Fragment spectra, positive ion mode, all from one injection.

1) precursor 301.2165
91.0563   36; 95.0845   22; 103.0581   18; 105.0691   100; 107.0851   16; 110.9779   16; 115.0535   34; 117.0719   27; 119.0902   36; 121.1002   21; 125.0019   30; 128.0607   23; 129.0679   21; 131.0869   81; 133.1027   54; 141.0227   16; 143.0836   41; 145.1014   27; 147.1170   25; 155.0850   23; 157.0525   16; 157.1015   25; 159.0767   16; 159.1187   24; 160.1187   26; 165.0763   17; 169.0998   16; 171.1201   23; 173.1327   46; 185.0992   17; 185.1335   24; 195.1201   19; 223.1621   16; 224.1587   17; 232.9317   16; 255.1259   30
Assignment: Composition C20H29O2+; not identified further. RT = 6.3 min

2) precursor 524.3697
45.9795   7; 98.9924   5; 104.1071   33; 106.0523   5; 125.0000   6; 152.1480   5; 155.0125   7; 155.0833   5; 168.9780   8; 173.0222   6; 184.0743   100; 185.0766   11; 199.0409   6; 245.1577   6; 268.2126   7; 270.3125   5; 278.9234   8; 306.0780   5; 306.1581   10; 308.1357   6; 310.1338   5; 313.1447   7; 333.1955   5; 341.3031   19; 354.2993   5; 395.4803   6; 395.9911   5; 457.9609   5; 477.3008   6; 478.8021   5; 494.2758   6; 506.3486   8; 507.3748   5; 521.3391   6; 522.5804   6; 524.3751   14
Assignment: Composition C26H55NO7P+; not identified further. Class: Glycerophospholipids. RT = 6.8 min

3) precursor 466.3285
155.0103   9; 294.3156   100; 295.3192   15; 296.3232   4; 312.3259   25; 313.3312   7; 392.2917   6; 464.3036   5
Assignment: Likely formula C23H48NO6P ([M+H]+, ion C23H49NO6P+). Class: Glycerophospholipids. RT = 6.9 min.
Chance of each structure for C23H48NO6P [M+H]+: 9% CCCCCCCCC=CCCCCCCCCNCCOP(=O)(O)OCC(O)CO (in silico) | 91% not listed

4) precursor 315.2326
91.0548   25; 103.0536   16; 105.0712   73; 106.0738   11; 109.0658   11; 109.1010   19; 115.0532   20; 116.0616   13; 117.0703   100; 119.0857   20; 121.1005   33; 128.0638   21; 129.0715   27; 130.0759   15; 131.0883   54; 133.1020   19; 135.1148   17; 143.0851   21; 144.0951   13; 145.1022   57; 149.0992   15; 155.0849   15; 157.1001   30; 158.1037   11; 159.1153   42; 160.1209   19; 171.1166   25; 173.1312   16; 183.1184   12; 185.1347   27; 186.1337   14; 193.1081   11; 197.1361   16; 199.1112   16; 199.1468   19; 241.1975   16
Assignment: Composition C21H31O2+; not identified further. RT = 7.1 min

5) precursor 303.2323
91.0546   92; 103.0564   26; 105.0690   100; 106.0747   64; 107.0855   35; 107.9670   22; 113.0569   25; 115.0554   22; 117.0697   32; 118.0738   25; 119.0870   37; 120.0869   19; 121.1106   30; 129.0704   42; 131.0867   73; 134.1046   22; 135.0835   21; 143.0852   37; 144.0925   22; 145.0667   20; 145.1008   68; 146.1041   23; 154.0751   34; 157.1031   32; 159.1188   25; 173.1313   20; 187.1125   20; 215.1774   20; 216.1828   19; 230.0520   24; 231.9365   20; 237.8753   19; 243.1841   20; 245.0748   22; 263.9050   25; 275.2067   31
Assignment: Composition C20H31O2+; not identified further. RT = 6.7 min

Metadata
Source: Acropora yongei
Acquired on: maXis
Sample: extract: 70% methanol; material: coral tissue extract; method: C18 UPLC, positive ESI, maXis Q-TOF
Title: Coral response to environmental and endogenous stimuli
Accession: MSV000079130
